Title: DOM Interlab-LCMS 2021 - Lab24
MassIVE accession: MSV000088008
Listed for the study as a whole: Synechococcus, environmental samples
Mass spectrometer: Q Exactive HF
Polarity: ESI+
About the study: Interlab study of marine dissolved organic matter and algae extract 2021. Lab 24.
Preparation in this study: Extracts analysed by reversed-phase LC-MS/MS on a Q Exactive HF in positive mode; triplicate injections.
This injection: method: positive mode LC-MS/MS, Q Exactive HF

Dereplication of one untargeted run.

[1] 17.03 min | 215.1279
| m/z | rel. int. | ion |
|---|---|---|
| 55.0181 | 11 | C3H3O+ |
| 57.0338 | 12 | C3H5O+ |
| 69.0700 | 6 | C5H9+ |
| 73.0648 | 5 | C4H9O+ |
| 79.0543 | 7 | C6H7+ |
| 81.0699 | 15 | C6H9+ |
| 87.0441 | 24 | C4H7O2+ |
| 91.0542 | 5 | C7H7+ |
| 95.0856 | 53 | C7H11+ |
| 97.0649 | 5 | C6H9O+ |
| 97.1012 | 6 | C7H13+ |
| 105.0699 | 42 | C8H9+ |
| 107.0856 | 15 | C8H11+ |
| 109.0648 | 25 | C7H9O+ |
| 109.1013 | 16 | C8H13+ |
| 119.0856 | 7 | C9H11+ loss of C2H8O4 |
| 121.1011 | 5 | C9H13+ loss of C2H6O4 |
| 123.0805 | 91 | C8H11O+ loss of C3H8O3 |
| 127.1118 | 12 | C8H15O+ loss of C3H4O3 |
| 133.0649 | 13 | C9H9O+ loss of C2H10O3 |
| 133.1012 | 8 | C10H13+ loss of CH6O4 |
| 137.0963 | 12 | C9H13O+ loss of C2H6O3 |
| 139.1118 | 92 | C9H15O+ loss of C2H4O3 |
| 141.0911 | 7 | C8H13O2+ loss of C3H6O2 |
| 151.0754 | 100 | C9H11O2+ loss of C2H8O2 |
| 151.1482 | 16 |  |
| 155.1067 | 23 | C9H15O2+ loss of C2H4O2 |
| 161.1325 | 18 |  |
| 165.0911 | 26 | C10H13O2+ loss of CH6O2 |
| 169.0861 | 15 | C9H13O3+ loss of C2H6O |
| 169.1586 | 8 |  |
| 173.0964 | 4 |  |
| 179.1069 | 6 | C11H15O2+ loss of 2 H2O |
| 179.1433 | 5 |  |
| 183.1017 | 78 | C10H15O3+ loss of CH4O |
| 215.1276 | 11 | precursor |
What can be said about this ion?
Ion C11H19O4+, likely [M+H]+ of C11H18O4; structure open.

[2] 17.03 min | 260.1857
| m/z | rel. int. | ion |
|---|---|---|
| 147.1169 | 29 | C11H15+ |
| 165.1275 | 24 | C11H17O+ loss of C2H9NO3 |
| 168.1100 | 7 |  |
| 175.1118 | 12 | C12H15O+ loss of CH11NO3 |
| 193.1224 | 100 | C12H17O2+ loss of CH9NO2 |
| 196.1051 | 4 |  |
| 197.1536 | 8 | C12H21O2+ loss of CH5NO2 |
| 211.1329 | 20 | C12H19O3+ loss of CH7NO |
| 225.1486 | 33 | C13H21O3+ loss of H2O + NH3 |
| 229.1435 | 46 | C12H21O4+ loss of CH5N |
| 243.1592 | 35 | C13H23O4+ loss of NH3 |
Best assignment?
The ion is C13H26NO4+.

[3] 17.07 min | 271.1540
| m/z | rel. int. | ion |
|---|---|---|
| 107.0857 | 15 | C8H11+ |
| 109.1013 | 12 | C8H13+ |
| 115.0390 | 14 | C5H7O3+ |
| 119.0857 | 29 | C9H11+ |
| 123.0803 | 16 | C8H11O+ |
| 125.0962 | 16 | C8H13O+ |
| 133.1013 | 38 | C10H13+ |
| 135.0805 | 18 | C9H11O+ |
| 137.0964 | 18 | C9H13O+ |
| 143.0858 | 16 | C11H11+ |
| 147.0806 | 21 | C10H11O+ |
| 147.1170 | 16 | C11H15+ |
| 151.0755 | 12 | C9H11O2+ |
| 151.1119 | 16 | C10H15O+ |
| 161.0962 | 59 | C11H13O+ |
| 165.0913 | 21 | C10H13O2+ |
| 175.1118 | 19 | C12H15O+ loss of C2H8O4 |
| 179.0703 | 12 |  |
| 179.1068 | 75 | C11H15O2+ loss of C3H8O3 |
| 183.1170 | 15 |  |
| 189.0912 | 35 | C12H13O2+ loss of C2H10O3 |
| 193.1225 | 49 | C12H17O2+ loss of C2H6O3 |
| 195.1018 | 100 | C11H15O3+ loss of C3H8O2 |
| 197.1328 | 12 |  |
| 207.1018 | 43 | C12H15O3+ loss of C2H8O2 |
| 211.0760 | 12 |  |
| 211.1120 | 24 |  |
| 211.1329 | 21 | C12H19O3+ loss of C2H4O2 |
| 211.1485 | 15 |  |
| 221.1175 | 48 | C13H17O3+ loss of CH6O2 |
| 221.1540 | 24 |  |
| 225.1269 | 12 |  |
| 225.1489 | 12 | C13H21O3+ loss of CH2O2 |
| 235.1327 | 12 | C14H19O3+ loss of 2 H2O |
| 239.1283 | 47 | C13H19O4+ loss of CH4O |
| 253.1445 | 28 | C14H21O4+ loss of H2O |
Which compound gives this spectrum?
The ion is C14H23O5+.

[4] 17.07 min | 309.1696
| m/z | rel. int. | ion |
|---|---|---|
| 111.0442 | 56 | C6H7O2+ |
| 119.0857 | 26 | C9H11+ |
| 145.1011 | 25 | C11H13+ |
| 147.1167 | 24 | C11H15+ |
| 157.1014 | 26 | C12H13+ |
| 161.0962 | 29 | C11H13O+ |
| 171.1170 | 27 | C13H15+ |
| 173.0963 | 21 | C12H13O+ |
| 175.0753 | 27 | C11H11O2+ |
| 175.1120 | 35 | C12H15O+ |
| 185.1328 | 27 | C14H17+ |
| 189.0912 | 44 | C12H13O2+ |
| 189.1274 | 39 | C13H17O+ |
| 199.1118 | 22 | C14H15O+ |
| 203.1067 | 44 | C13H15O2+ |
| 203.1430 | 22 | C14H19O+ |
| 207.1020 | 24 | C12H15O3+ |
| 213.1272 | 28 | C15H17O+ loss of C2H8O4 |
| 217.0862 | 41 |  |
| 217.1225 | 61 | C14H17O2+ loss of C3H8O3 |
| 221.1174 | 23 | C13H17O3+ loss of C4H8O2 |
| 231.1019 | 50 | C14H15O3+ loss of C3H10O2 |
| 231.1383 | 70 | C15H19O2+ loss of C2H6O3 |
| 235.0975 | 22 | C13H15O4+ loss of C4H10O |
| 235.1329 | 34 | C14H19O3+ loss of C3H6O2 |
| 245.1173 | 27 | C15H17O3+ loss of C2H8O2 |
| 245.1538 | 21 | C16H21O2+ loss of CH2O2 + H2O |
| 249.1125 | 46 | C14H17O4+ loss of C3H8O |
| 249.1488 | 56 | C15H21O3+ loss of C2H4O2 |
| 259.1333 | 39 | C16H19O3+ loss of CH6O2 |
| 263.1648 | 25 | C16H23O3+ loss of CH2O2 |
| 277.1079 | 40 |  |
| 277.1433 | 77 | C16H21O4+ loss of CH4O |
| 291.1594 | 52 | C17H23O4+ loss of H2O |
| 291.1945 | 25 |  |
| 309.1693 | 100 | precursor |
Which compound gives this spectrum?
The ion is C17H25O5+.

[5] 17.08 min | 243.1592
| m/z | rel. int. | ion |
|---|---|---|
| 105.0699 | 3 |  |
| 119.0857 | 4 | C9H11+ |
| 123.1169 | 4 |  |
| 147.1169 | 43 | C11H15+ loss of C2H8O4 |
| 165.1275 | 28 | C11H17O+ loss of C2H6O3 |
| 175.1119 | 17 | C12H15O+ loss of CH8O3 |
| 193.1225 | 100 | C12H17O2+ loss of CH6O2 |
| 197.1540 | 6 | C12H21O2+ loss of CH2O2 |
| 211.1330 | 17 | C12H19O3+ loss of CH4O |
| 225.1485 | 24 | C13H21O3+ loss of H2O |
| 229.1436 | 27 | C12H21O4+ loss of CH2 |
| 243.1596 | 7 | precursor |
Identity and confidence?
The ion is C13H23O4+.
